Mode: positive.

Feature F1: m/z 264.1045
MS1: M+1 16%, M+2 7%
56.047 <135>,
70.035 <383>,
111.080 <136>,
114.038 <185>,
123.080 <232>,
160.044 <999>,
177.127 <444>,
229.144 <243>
Unassigned. It comes off at 10.9 min. Energy setting: 30.

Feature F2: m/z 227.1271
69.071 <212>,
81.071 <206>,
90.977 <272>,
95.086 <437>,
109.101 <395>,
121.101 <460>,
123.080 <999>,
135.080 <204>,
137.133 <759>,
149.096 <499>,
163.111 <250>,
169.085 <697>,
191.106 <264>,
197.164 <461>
Ion C12H19O4+, likely [M+H]+ of C12H18O4; structure open. Estimated probability 0.97. It comes off at 10.6 min. Energy setting: 30.
Assigned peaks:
- 69.071 C5H9+
- 81.071 C6H9+
- 95.086 C7H11+
- 109.101 C8H13+
- 121.101 C9H13+
- 123.080 C8H11O+
- 135.080 C9H11O+ loss of C3H8O3
- 137.133 C10H17+ loss of C2H2O4
- 149.096 C10H13O+ loss of C2H6O3

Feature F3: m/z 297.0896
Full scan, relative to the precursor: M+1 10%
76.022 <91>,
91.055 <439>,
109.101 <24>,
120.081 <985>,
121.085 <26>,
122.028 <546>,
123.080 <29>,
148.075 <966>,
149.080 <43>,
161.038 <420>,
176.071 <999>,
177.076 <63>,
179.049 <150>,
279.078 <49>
Ion C13H17N2O4S+, likely [M+H]+ of C13H16N2O4S; structure open. Class: Carboxylic acids and derivatives. Estimated probability 1.00. It comes off at 10.9 min. Energy setting: 30.
Assigned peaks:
- 76.022 C2H6NS+
- 91.055 C7H7+
- 120.081 C8H10N+
- 122.028 C3H8NO2S+
- 176.071 C10H10NO2+
- 179.049 C5H11N2O3S+
Structure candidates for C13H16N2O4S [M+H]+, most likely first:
- O=C(Cc1ccccc1)NCC(=O)NC(CS)C(=O)O (in silico): 0.22
- other: 0.78

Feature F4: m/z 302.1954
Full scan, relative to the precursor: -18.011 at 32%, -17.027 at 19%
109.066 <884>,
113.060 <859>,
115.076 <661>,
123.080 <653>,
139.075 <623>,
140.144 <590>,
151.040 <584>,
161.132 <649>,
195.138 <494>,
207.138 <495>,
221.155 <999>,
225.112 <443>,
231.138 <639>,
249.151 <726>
Composition C15H28NO5+; not identified further. Class: Prenol lipids. Estimated probability 1.00. It comes off at 10.1 min. Energy setting: 30.
Assigned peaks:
- 109.066 C7H9O+
- 113.060 C6H9O2+
- 115.076 C6H11O2+
- 123.080 C8H11O+
- 139.075 C8H11O2+
- 151.040 C8H7O3+
- 207.138 C13H19O2+ loss of C2H9NO3
- 221.155 C14H21O2+ loss of CH7NO3
- 225.112 C12H17O4+ loss of C3H11NO
- 231.138 C15H19O2+ loss of H9NO3

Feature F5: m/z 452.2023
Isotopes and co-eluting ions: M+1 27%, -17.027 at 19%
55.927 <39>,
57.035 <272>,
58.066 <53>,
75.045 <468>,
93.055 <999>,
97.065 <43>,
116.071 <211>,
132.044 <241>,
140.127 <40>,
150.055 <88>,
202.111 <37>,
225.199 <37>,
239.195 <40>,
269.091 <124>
Ion C21H30N3O8+, likely [M+NH4]+ of C21H26N2O8; structure open. Class: Benzene and substituted derivatives. Estimated probability 0.91. It comes off at 10.2 min. Energy setting: 30.
Assigned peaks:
- 57.035 C3H5O+
- 58.066 C3H8N+
- 75.045 C3H7O2+
- 93.055 C3H9O3+
- 97.065 C6H9O+
- 116.071 C5H10NO2+
- 132.044 C8H6NO+
- 150.055 C8H8NO2+
- 269.091 C12H15NO6+•
Structure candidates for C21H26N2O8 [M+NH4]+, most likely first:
- O=C(Nc1ccc(Cc2ccc(NC(=O)OCC(O)CO)cc2)cc1)OCC(O)CO (in silico): 0.21
- O=C(Nc1ccc(Cc2ccc(NC(=O)OC(CO)CO)cc2)cc1)OC(CO)CO: 0.06
- other: 0.73

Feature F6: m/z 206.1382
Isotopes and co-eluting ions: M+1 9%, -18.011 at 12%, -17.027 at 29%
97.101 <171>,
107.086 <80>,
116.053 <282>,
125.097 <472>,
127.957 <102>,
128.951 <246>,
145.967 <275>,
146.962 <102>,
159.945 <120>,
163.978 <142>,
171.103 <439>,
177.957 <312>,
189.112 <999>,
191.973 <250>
Ion C9H20NO4+, likely [M+NH4]+ of C9H16O4; structure open. Estimated probability 0.97. It comes off at 9.9 min. Energy setting: 30.
Assigned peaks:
- 97.101 C7H13+
- 107.086 C8H11+ loss of CH9NO4
- 125.097 C8H13O+ loss of CH7NO3
- 171.103 C9H15O3+ loss of H2O + NH3
- 189.112 C9H17O4+ loss of NH3
Structure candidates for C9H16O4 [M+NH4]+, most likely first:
- Azelaic acid, O=C(O)CCCCCCCC(=O)O: 0.15
- other: 0.85

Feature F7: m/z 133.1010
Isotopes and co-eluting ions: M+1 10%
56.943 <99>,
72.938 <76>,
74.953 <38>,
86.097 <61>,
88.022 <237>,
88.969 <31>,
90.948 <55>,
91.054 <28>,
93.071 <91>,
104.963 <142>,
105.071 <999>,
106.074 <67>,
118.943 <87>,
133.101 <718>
Composition C10H13+; not identified further. Estimated probability 0.99. It comes off at 10.1 min. Energy setting: 30.
Assigned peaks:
- 93.071 C7H9+ loss of C3H4
- 105.071 C8H9+ loss of C2H4
- 133.101 precursor

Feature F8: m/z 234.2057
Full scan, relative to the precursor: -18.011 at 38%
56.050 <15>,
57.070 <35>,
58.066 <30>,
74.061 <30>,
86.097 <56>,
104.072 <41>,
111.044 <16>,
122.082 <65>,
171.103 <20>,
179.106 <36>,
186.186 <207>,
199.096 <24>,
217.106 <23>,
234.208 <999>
Composition C12H28NO3+; not identified further. Class: Organonitrogen compounds. Estimated probability 1.00. It comes off at 10.1 min. Energy setting: 30.
Assigned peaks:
- 56.050 C3H6N+
- 57.070 C4H9+
- 58.066 C3H8N+
- 74.061 C3H8NO+
- 86.097 C5H12N+
- 104.072 C4H10NO2+
- 122.082 C4H12NO3+
- 186.186 C11H24NO+ loss of CH4O2
- 234.208 precursor
Structure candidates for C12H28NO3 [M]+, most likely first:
- CCCCCCCC[N+](CO)(CO)CCO (in silico): 0.06
- CCCCCCCC[N+](O)(CCO)CCO (in silico): 0.05
- other: 0.89

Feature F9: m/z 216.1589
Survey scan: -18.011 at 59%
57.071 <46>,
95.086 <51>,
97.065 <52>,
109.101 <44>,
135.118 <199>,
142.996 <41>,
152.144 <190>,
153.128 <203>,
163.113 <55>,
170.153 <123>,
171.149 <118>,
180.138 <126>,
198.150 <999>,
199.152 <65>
Ion C11H22NO3+, likely [M+H]+ of C11H21NO3; structure open. Estimated probability 0.97. It comes off at 10.7 min. Energy setting: 30.
Assigned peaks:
- 57.071 C4H9+
- 95.086 C7H11+
- 97.065 C6H9O+
- 109.101 C8H13+
- 135.118 C10H15+ loss of CH7NO3
- 152.144 C10H18N+ loss of CH2O2 + H2O
- 153.128 C10H17O+ loss of CH5NO2
- 163.113 C11H15O+ loss of 2 H2O + NH3
- 198.150 C11H20NO2+ loss of H2O
Structure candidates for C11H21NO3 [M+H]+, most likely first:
- 11-amino-11-oxoundecanoic acid, NC(=O)CCCCCCCCCC(=O)O (in silico): 0.19
- 11-amino-2-oxoundecanoic acid, NCCCCCCCCCC(=O)C(=O)O: 0.03
- other: 0.78

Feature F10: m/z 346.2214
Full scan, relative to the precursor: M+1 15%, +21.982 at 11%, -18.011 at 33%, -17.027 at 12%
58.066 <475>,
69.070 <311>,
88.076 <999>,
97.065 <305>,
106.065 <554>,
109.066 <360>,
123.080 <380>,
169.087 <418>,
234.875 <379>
Best ion formula, uncertain: C17H32NO6+. Estimated probability 0.74. It comes off at 10.5 min. Energy setting: 30.
Assigned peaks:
- 58.066 C3H8N+
- 69.070 C5H9+
- 88.076 C4H10NO+
- 97.065 C6H9O+
- 106.065 C7H8N+
- 109.066 C7H9O+
- 123.080 C8H11O+
- 169.087 C9H13O3+

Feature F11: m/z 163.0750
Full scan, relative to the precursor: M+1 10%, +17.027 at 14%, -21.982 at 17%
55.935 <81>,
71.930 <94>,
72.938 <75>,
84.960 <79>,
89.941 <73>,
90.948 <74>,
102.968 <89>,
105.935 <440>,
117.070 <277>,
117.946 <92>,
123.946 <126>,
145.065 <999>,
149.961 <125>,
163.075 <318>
Ion C10H11O2+, likely [M+H]+ of C10H10O2; structure open. Estimated probability 0.93. It comes off at 10.2 min. Energy setting: 30.
Assigned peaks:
- 117.070 C9H9+ loss of CH2O2
- 145.065 C10H9O+ loss of H2O
- 163.075 precursor

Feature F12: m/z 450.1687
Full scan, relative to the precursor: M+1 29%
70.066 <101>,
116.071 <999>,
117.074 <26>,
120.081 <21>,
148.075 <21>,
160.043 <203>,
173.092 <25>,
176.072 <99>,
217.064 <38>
Composition C21H28N3O6S+; not identified further. Class: Carboxylic acids and derivatives. Estimated probability 0.98. It comes off at 10.2 min. Energy setting: 30.
Assigned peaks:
- 70.066 C4H8N+
- 116.071 C5H10NO2+
- 160.043 C6H10NO2S+
- 176.072 C10H10NO2+

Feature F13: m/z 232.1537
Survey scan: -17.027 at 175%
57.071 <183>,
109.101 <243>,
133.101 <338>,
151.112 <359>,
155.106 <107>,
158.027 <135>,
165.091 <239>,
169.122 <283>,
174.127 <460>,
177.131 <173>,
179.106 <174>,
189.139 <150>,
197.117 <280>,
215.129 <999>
Ion C11H22NO4+, likely [M+NH4]+ of C11H18O4; structure open. Estimated probability 0.95. It comes off at 9.9 min. Energy setting: 30.
Assigned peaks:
- 57.071 C4H9+
- 109.101 C8H13+
- 133.101 C10H13+ loss of CH9NO4
- 151.112 C10H15O+ loss of CH7NO3
- 165.091 C10H13O2+ loss of CH9NO2
- 169.122 C10H17O2+ loss of CH5NO2
- 197.117 C11H17O3+ loss of H2O + NH3
- 215.129 C11H19O4+ loss of NH3

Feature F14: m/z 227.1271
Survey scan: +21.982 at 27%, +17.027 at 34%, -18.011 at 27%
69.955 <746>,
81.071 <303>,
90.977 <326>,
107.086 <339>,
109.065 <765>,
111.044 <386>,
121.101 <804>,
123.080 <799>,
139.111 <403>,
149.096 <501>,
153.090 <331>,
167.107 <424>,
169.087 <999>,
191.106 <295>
Composition C12H19O4+; not identified further. Estimated probability 1.00. It comes off at 10.1 min. Energy setting: 30.
Assigned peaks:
- 81.071 C6H9+
- 107.086 C8H11+
- 109.065 C7H9O+
- 111.044 C6H7O2+
- 121.101 C9H13+
- 123.080 C8H11O+
- 139.111 C9H15O+ loss of C3H4O3
- 149.096 C10H13O+ loss of C2H6O3
- 167.107 C10H15O2+ loss of C2H4O2
- 169.087 C9H13O3+ loss of C3H6O

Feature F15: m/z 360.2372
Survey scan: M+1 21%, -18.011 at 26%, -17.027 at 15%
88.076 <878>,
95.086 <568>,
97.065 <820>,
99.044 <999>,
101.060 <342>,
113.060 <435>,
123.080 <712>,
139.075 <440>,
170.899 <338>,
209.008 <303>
Best ion formula, uncertain: C18H34NO6+. Estimated probability 0.81. It comes off at 10.6 min. Energy setting: 30.
Assigned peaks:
- 95.086 C7H11+
- 97.065 C6H9O+
- 99.044 C5H7O2+
- 101.060 C5H9O2+
- 113.060 C6H9O2+
- 123.080 C8H11O+
- 139.075 C8H11O2+

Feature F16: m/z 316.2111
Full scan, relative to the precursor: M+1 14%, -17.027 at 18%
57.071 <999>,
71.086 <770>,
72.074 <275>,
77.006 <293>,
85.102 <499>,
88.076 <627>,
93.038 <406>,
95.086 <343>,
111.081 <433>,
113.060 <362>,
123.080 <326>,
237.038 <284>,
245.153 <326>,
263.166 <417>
Composition C16H30NO5+; not identified further. Estimated probability 0.93. It comes off at 10.6 min. Energy setting: 30.
Assigned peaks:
- 57.071 C4H9+
- 71.086 C5H11+
- 85.102 C6H13+
- 88.076 C4H10NO+
- 95.086 C7H11+
- 111.081 C7H11O+
- 113.060 C6H9O2+
- 123.080 C8H11O+
Structure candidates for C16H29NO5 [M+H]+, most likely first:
- Asp-C12:0, CCCCCCCCCCCC(=O)NC(CC(=O)O)C(=O)O: 0.11
- 2-[carboxymethyl(dodecanoyl)amino]acetic acid, CCCCCCCCCCCC(=O)N(CC(=O)O)CC(=O)O: 0.05
- other: 0.84

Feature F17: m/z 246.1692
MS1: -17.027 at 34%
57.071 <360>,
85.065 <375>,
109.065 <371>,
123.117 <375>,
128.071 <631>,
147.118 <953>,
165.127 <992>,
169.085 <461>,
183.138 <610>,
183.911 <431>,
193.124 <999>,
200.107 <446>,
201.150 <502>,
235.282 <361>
Composition C12H24NO4+; not identified further. Estimated probability 0.97. It comes off at 10.1 min. Energy setting: 30.
Assigned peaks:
- 57.071 C4H9+
- 85.065 C5H9O+
- 109.065 C7H9O+
- 123.117 C9H15+
- 128.071 C6H10NO2+
- 147.118 C11H15+ loss of CH9NO4
- 165.127 C11H17O+ loss of CH7NO3
- 183.138 C11H19O2+ loss of CH5NO2
- 193.124 C12H17O2+ loss of 2 H2O + NH3
- 201.150 C11H21O3+ loss of CH3NO

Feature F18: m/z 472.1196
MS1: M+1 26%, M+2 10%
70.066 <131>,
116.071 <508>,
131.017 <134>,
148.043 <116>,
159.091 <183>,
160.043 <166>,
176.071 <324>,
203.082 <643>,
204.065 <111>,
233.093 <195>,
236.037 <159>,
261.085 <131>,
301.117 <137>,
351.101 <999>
Ion C19H26N3O7S2+, likely [M+H]+ of C19H25N3O7S2; structure open. Estimated probability 0.90. It comes off at 10.9 min. Energy setting: 30.
Assigned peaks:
- 70.066 C4H8N+
- 116.071 C5H10NO2+
- 131.017 C5H7O2S+
- 148.043 C5H10NO2S+
- 159.091 C10H11N2+
- 160.043 C6H10NO2S+
- 176.071 C10H10NO2+
- 203.082 C11H11N2O2+
- 204.065 C11H10NO3+
- 233.093 C12H13N2O3+
- 261.085 C10H15NO7+•
- 351.101 C16H19N2O5S+
Structure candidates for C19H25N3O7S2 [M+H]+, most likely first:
- CC1(C)C(C(=O)O)NC(C(NC(=O)Cc2ccccc2)C(=O)NC(CS)C(=O)O)S1=O (in silico): 0.21
- other: 0.79

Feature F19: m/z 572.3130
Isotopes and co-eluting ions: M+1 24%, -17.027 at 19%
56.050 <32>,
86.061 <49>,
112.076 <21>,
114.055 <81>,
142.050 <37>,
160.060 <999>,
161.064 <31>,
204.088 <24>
Composition C22H46N5O12+; not identified further. Class: Carboxylic acids and derivatives. Estimated probability 0.92. It comes off at 9.9 min. Energy setting: 30.
Assigned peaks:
- 86.061 C4H8NO+
- 114.055 C5H8NO2+
- 160.060 C6H10NO4+
Structure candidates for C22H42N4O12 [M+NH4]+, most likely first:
- [N-]=[N+]=NCCOCCOCCOCCOCCOCCOCCOCCOCCNC(=O)COCC(=O)O: 0.19
- other: 0.81

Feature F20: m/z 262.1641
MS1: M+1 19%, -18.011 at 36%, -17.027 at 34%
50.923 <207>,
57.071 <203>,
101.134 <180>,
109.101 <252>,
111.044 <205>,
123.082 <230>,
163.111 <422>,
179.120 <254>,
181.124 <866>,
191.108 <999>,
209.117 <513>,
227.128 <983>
Ion C12H24NO5+, likely [M+NH4]+ of C12H20O5; structure open. Estimated probability 0.95. It comes off at 10.2 min. Energy setting: 30.
Assigned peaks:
- 57.071 C4H9+
- 109.101 C8H13+
- 111.044 C6H7O2+
- 123.082 C8H11O+
- 181.124 C11H17O2+ loss of CH7NO3
- 191.108 C12H15O2+ loss of H9NO3
- 209.117 C12H17O3+ loss of 2 H2O + NH3
- 227.128 C12H19O4+ loss of H2O + NH3

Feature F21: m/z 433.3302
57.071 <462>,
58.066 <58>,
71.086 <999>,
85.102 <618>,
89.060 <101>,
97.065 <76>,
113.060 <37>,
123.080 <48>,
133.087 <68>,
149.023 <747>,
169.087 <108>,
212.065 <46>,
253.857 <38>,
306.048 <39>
Composition C27H45O4+; not identified further. Class: Benzene and substituted derivatives. Estimated probability 1.00. It comes off at 10.5 min. Energy setting: 30.
Assigned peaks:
- 57.071 C4H9+
- 71.086 C5H11+
- 85.102 C6H13+
- 97.065 C6H9O+
- 123.080 C8H11O+
- 149.023 C8H5O3+
- 169.087 C9H13O3+

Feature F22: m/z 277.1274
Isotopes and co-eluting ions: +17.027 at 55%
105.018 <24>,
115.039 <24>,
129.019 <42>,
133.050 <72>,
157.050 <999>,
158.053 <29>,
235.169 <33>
C12H20O7, seen as [M+H]+. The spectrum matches Triethyl citrate, OC(CC(=O)OCC)(CC(=O)OCC)C(=O)OCC (MSI level 2). Class: Carboxylic acids and derivatives. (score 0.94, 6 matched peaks). It comes off at 10.8 min. Energy setting: 30.
Assigned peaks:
- 105.018 C3H5O4+
- 115.039 C5H7O3+
- 129.019 C5H5O4+
- 133.050 C5H9O4+
- 157.050 C7H9O4+

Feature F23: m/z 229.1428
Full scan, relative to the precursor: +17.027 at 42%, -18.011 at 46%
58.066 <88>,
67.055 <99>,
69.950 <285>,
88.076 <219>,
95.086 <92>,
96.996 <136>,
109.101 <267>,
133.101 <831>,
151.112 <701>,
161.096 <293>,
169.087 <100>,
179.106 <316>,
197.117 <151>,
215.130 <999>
Ion C12H21O4+, likely [M+H]+ of C12H20O4; structure open. Estimated probability 0.94. It comes off at 9.9 min. Energy setting: 30.
Assigned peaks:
- 67.055 C5H7+
- 95.086 C7H11+
- 109.101 C8H13+
- 133.101 C10H13+ loss of C2H8O4
- 151.112 C10H15O+ loss of C2H6O3
- 161.096 C11H13O+ loss of CH8O3
- 169.087 C9H13O3+ loss of C3H8O
- 197.117 C11H17O3+ loss of CH4O
- 215.130 C11H19O4+ loss of CH2

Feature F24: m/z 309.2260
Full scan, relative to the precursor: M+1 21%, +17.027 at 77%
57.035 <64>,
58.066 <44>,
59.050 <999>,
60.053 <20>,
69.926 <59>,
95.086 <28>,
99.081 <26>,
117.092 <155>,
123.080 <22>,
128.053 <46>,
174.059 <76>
Ion C15H33O6+, likely [M+H]+ of C15H32O6; structure open. Class: Organooxygen compounds. Estimated probability 0.97. It comes off at 11.0 min. Energy setting: 30.
Assigned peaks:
- 57.035 C3H5O+
- 59.050 C3H7O+
- 117.092 C6H13O2+
Structure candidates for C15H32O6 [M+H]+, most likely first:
- PPG (5), CC(O)COC(C)COC(C)COC(C)COC(C)CO: 0.28
- CC(O)COCC(C)OC(C)COCC(C)OC(C)CO: 0.08
- CC(O)COC(C)COCC(C)OCC(C)OCC(C)O: 0.04
- OCCCOCCCOCCCOCCCOCCCO: 0.03
- other: 0.57

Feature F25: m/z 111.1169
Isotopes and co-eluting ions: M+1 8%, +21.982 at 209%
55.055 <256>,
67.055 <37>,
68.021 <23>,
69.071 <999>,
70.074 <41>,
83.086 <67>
Composition C8H15+; not identified further. Estimated probability 1.00. It comes off at 10.3 min. Energy setting: 30.
Assigned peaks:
- 55.055 C4H7+ loss of C4H8
- 69.071 C5H9+ loss of C3H6
- 83.086 C6H11+ loss of C2H4

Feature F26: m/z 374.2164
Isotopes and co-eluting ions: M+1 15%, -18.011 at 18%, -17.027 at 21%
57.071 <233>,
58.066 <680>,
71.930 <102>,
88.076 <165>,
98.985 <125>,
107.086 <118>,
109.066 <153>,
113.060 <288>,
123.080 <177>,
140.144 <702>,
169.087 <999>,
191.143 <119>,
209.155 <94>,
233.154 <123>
Composition C18H32NO7+; not identified further. Estimated probability 0.98. It comes off at 10.3 min. Energy setting: 30.
Assigned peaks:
- 57.071 C4H9+
- 107.086 C8H11+
- 109.066 C7H9O+
- 113.060 C6H9O2+
- 123.080 C8H11O+
- 169.087 C9H13O3+
- 191.143 C13H19O+
- 209.155 C13H21O2+
- 233.154 C15H21O2+

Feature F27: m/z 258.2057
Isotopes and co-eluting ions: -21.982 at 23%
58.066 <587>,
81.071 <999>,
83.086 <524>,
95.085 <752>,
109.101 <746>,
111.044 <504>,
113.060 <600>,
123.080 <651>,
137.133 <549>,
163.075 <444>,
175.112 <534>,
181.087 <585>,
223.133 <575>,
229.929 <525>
Composition C14H28NO3+; not identified further. Estimated probability 0.99. It comes off at 10.1 min. Energy setting: 30.
Assigned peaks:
- 81.071 C6H9+
- 83.086 C6H11+
- 95.085 C7H11+
- 109.101 C8H13+
- 111.044 C6H7O2+
- 113.060 C6H9O2+
- 123.080 C8H11O+
- 137.133 C10H17+

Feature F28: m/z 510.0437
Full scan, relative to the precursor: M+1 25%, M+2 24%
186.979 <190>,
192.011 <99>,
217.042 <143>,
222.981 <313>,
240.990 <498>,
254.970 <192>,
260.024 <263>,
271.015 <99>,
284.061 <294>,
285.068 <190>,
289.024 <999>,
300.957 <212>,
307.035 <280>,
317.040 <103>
Unassigned. It comes off at 11.0 min. Energy setting: 30.

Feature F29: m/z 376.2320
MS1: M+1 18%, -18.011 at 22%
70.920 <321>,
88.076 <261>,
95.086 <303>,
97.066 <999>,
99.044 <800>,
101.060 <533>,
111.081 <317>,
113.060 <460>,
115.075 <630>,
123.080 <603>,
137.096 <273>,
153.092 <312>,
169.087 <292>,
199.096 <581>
Composition C18H34NO7+; not identified further. Estimated probability 0.96. It comes off at 9.9 min. Energy setting: 30.
Assigned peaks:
- 95.086 C7H11+
- 97.066 C6H9O+
- 99.044 C5H7O2+
- 101.060 C5H9O2+
- 111.081 C7H11O+
- 113.060 C6H9O2+
- 115.075 C6H11O2+
- 123.080 C8H11O+
- 137.096 C9H13O+
- 153.092 C9H13O2+
- 169.087 C9H13O3+
- 199.096 C10H15O4+

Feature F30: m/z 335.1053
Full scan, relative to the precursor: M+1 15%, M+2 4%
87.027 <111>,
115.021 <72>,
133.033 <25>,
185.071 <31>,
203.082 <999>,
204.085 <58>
Ion C16H19N2O4S+, likely [M+H]+ of C16H18N2O4S; structure open. Estimated probability 0.91. It comes off at 9.9 min. Energy setting: 30.
Assigned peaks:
- 87.027 C4H7S+
- 115.021 C5H7OS+
- 203.082 C11H11N2O2+
Structure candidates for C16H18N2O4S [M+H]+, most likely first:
- CC(C)(S)C(N=Cc1nc(Cc2ccccc2)oc1O)C(=O)O: 0.34
- benzylpenillic acid, CC1(C)SC2C(C(=O)O)N=C(Cc3ccccc3)N2C1C(=O)O: 0.12
- CC(C)(S)C(C(=O)O)n1cc(C(=O)O)nc1Cc1ccccc1: 0.05
- Penicillin G, CC1(C)SC2C(NC(=O)Cc3ccccc3)C(=O)N2C1C(=O)O: 0.04
- other: 0.45

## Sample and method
Organism or sample type: Homo sapiens
Acquired on: Agilent 6545 QTOF
Strain: MDA-MB-231
Extract: 80% methanol
Material: breast cancer cells
Genotype: KDM2B knockdown (shKDM2B)
Sample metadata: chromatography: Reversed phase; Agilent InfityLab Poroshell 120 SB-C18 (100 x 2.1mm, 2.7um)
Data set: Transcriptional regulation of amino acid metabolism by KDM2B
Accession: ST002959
